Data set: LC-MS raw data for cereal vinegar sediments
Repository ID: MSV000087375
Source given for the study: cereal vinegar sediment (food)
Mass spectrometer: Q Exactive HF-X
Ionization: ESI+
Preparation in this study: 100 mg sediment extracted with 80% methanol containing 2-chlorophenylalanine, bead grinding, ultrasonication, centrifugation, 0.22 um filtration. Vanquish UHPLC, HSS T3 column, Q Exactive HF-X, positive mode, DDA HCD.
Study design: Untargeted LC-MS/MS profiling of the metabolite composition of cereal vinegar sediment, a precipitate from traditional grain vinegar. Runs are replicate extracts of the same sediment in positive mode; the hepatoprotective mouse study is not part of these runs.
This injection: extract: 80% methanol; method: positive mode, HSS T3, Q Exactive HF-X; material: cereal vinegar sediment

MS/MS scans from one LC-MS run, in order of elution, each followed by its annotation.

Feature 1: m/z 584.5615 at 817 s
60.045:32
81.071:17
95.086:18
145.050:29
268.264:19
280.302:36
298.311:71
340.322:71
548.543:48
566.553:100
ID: Peaks explained: 566.553 C36H72NO3+, 548.543 C36H70NO2+, 340.322 C21H42NO2+, 298.311 C19H40NO+. Likely formula C36H73NO4 ([M+H]+, ion C36H74NO4+).

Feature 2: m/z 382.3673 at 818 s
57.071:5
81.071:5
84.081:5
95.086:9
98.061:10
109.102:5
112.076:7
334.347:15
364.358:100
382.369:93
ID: Main product ions: 364.358 C24H46NO+, 334.347 C23H44N+. Composition C24H48NO2+; not identified further.

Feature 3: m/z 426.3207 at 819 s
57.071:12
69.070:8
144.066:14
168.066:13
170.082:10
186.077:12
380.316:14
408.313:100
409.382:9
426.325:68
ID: Peaks explained: 408.313 C24H42NO4+, 168.066 C8H10NO3+, 144.066 C6H10NO3+. Composition C24H44NO5+; not identified further.

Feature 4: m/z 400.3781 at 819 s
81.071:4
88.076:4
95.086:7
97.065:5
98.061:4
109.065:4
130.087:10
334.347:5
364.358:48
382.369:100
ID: Main product ions: 382.369 C24H48NO2+, 364.358 C24H46NO+, 130.087 C6H12NO2+. Likely formula C24H49NO3 ([M+H]+, ion C24H50NO3+).

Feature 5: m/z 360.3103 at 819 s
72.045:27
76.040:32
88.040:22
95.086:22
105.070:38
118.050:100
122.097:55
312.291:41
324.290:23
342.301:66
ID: Peaks explained: 342.301 C20H40NO3+, 122.097 C8H12N+, 118.050 C4H8NO3+. Likely formula C20H41NO4 ([M+H]+, ion C20H42NO4+).
Chance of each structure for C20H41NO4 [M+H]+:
CCCCCCCCCCCCCCCC(O)C(CO)NCC(=O)O (in silico): 0.17
none of these: 0.83

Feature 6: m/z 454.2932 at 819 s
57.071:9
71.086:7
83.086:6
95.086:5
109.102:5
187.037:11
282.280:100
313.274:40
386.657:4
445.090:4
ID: Main product ions: 313.274 C19H37O3+, 282.280 C18H36NO+, 187.037 C4H12O6P+. Fragments are those of a lysophosphatidylethanolamine. Mass fits LPE 16:0, C21H44NO7P, as [M+H]+. The spectrum gives chain length, not branching or attachment site.

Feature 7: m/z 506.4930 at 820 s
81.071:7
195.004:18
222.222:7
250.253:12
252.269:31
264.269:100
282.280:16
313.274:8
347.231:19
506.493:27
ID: Assigned ions: 282.280 C18H36NO+, 264.269 C18H34N+, 252.269 C17H34N+, 250.253 C17H32N+, 222.222 C15H28N+, 81.071 C6H9+. Cer 18:1;O2/15:0, C33H65NO3, [M+H-H2O]+; ceramide by its class-specific fragments.

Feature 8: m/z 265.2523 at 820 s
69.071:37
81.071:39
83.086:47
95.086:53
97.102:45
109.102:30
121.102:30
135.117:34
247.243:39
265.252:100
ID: Assigned ions: 97.102 C7H13+, 95.086 C7H11+, 83.086 C6H11+, 81.071 C6H9+. Lipid FA 18:1 (C18H34O2, [M+H-H2O]+), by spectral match. The chain is known only by its carbons and double bonds.

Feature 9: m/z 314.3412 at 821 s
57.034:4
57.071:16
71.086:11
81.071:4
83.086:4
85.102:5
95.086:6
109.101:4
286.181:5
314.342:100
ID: Peaks explained: 95.086 C7H11+, 85.102 C6H13+, 83.086 C6H11+, 81.071 C6H9+, 71.086 C5H11+, 57.071 C4H9+. Ion formula probably C20H44NO+.

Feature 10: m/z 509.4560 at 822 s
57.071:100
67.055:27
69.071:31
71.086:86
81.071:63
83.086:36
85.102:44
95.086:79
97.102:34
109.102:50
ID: Peaks explained: 95.086 C7H11+, 71.086 C5H11+, 57.071 C4H9+. Ion formula probably C32H61O4+.

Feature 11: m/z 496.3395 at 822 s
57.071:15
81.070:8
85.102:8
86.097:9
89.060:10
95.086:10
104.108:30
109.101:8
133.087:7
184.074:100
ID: Fragments: 184.074 C5H15NO4P+, 104.108 C5H14NO+, 95.086 C7H11+, 86.097 C5H12N+, 81.070 C6H9+, 57.071 C4H9+. Lipid: LPC 16:0 (C24H50NO7P, [M+H]+).

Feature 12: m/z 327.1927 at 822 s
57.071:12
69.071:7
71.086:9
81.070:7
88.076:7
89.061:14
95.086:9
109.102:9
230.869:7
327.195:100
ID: Composition C19H28NaO3+; not identified further. Another ion of the same compound would help confirm this.

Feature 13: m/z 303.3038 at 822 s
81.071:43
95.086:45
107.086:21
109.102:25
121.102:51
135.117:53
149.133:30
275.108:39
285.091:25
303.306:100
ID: Assigned ions: 135.117 C10H15+, 121.102 C9H13+. Composition C22H39+; not identified further. May be an in-source fragment.

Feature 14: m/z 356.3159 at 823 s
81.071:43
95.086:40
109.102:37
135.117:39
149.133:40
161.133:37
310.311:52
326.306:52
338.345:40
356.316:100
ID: Composition C21H42NO3+; not identified further.

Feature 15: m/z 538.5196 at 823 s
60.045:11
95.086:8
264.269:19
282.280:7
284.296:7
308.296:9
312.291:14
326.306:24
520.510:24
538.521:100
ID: Fragments: 520.510 C34H66NO2+, 326.306 C20H40NO2+. Level 3: Cer 18:1;O2/16:0 | C34H67NO3 | [M+H]+.

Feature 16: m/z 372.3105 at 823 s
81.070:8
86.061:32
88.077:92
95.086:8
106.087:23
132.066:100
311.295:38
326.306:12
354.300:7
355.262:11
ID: Fragments: 326.306 C20H40NO2+, 311.295 C20H39O2+, 132.066 C5H10NO3+, 106.087 C4H12NO2+, 88.077 C4H10NO+, 86.061 C4H8NO+. Composition C21H42NO4+; not identified further.

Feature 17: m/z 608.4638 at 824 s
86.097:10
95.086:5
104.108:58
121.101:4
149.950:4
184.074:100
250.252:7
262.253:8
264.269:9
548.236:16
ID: Fragments: 262.253 C18H32N+, 184.074 C5H15NO4P+, 121.101 C9H13+, 104.108 C5H14NO+, 95.086 C7H11+, 86.097 C5H12N+. Fragments are those of a lysophosphatidylcholine. Mass fits LPC 24:0, C32H66NO7P, as [M+H]+. Branching and the place of the chain on the backbone are not determined.

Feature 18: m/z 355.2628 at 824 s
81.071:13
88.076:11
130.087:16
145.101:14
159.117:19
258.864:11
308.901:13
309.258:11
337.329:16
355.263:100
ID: Main product ions: 309.258 C23H33+, 159.117 C12H15+, 145.101 C11H13+, 81.071 C6H9+. Composition C24H35O2+; not identified further.

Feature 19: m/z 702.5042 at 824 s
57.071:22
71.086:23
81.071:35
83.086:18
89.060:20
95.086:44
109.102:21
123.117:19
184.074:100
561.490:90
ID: Fragments: 561.490 C36H65O4+, 184.074 C5H15NO4P+, 95.086 C7H11+, 81.071 C6H9+. Composition C38H73NO8P+; not identified further.

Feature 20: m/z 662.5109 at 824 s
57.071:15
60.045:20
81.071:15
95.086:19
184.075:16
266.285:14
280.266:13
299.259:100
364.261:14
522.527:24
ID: Fragments: 522.527 C34H68NO2+, 299.259 C18H35O3+, 184.075 C5H15NO4P+, 95.086 C7H11+, 60.045 C2H6NO+, 57.071 C4H9+. Likely formula C36H72NO7P ([M+H]+, ion C36H73NO7P+). Class: Glycerophospholipids.

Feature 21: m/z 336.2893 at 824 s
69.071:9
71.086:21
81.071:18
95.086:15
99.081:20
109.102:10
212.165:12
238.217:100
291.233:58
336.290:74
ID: Peaks explained: 291.233 C19H31O2+, 238.217 C15H28NO+, 99.081 C6H11O+, 71.086 C5H11+. Likely formula C21H37NO2 ([M+H]+, ion C21H38NO2+).

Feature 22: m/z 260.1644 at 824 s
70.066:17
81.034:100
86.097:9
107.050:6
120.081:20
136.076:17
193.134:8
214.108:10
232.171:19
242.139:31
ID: Peaks explained: 120.081 C8H10N+, 81.034 C5H5O+. Composition C16H22NO2+; not identified further.
Chance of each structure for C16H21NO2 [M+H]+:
N-(furan-2-ylmethyl)adamantane-1-carboxamide, O=C(NCc1ccco1)C12CC3CC(CC(C3)C1)C2: 0.17
C=C1C2(C(=O)NCc3ccco3)CCC(C2)C1(C)C: 0.04
none of these: 0.79

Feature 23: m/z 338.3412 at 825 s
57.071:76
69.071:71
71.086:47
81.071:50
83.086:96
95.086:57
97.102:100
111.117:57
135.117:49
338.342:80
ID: Assigned ions: 97.102 C7H13+, 83.086 C6H11+, 69.071 C5H9+, 57.071 C4H9+. Composition C22H44NO+; not identified further. Class: Fatty Acyls.

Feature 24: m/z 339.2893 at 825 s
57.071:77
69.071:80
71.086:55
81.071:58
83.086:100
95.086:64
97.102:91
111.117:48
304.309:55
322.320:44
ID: Peaks explained: 97.102 C7H13+, 83.086 C6H11+, 69.071 C5H9+. Lipid MG 18:1 (C21H40O4, [M+H-H2O]+); chains and positions are not fixed.

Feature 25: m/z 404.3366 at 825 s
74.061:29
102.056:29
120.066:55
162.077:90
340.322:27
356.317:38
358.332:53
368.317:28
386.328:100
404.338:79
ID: Fragment formulas: 386.328 C22H44NO4+, 358.332 C21H44NO3+, 162.077 C6H12NO4+, 120.066 C4H10NO3+. Likely formula C22H45NO5 ([M+H]+, ion C22H46NO5+).

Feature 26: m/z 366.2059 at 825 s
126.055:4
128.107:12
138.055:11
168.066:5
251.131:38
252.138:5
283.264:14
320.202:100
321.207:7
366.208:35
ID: Peaks explained: 320.202 C22H26NO+, 138.055 C7H8NO2+, 128.107 C7H14NO+. Likely formula C23H27NO3 ([M+H]+, ion C23H28NO3+).

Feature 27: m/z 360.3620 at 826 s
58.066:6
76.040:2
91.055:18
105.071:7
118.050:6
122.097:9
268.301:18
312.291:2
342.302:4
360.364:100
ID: Peaks explained: 268.301 C18H38N+, 122.097 C8H12N+, 105.071 C8H9+, 91.055 C7H7+. Composition C25H46N+; not identified further. Class: Benzene and substituted derivatives.

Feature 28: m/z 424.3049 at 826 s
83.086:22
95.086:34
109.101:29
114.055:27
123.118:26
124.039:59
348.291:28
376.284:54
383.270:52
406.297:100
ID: Main product ions: 406.297 C24H40NO4+, 348.291 C22H38NO2+, 124.039 C6H6NO2+, 114.055 C5H8NO2+, 109.101 C8H13+, 95.086 C7H11+. Composition C24H42NO5+; not identified further.

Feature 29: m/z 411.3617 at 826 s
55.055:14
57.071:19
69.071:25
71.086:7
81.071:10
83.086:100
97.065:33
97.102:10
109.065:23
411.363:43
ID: Fragments: 109.065 C7H9O+, 97.065 C6H9O+, 83.086 C6H11+, 69.071 C5H9+. Composition C29H47O+; not identified further. Class: Steroids and steroid derivatives.

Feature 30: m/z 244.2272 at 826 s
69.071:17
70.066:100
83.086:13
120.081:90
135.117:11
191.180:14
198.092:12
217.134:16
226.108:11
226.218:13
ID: Peaks explained: 191.180 C14H23+, 69.071 C5H9+. Composition C14H30NO2+; not identified further.
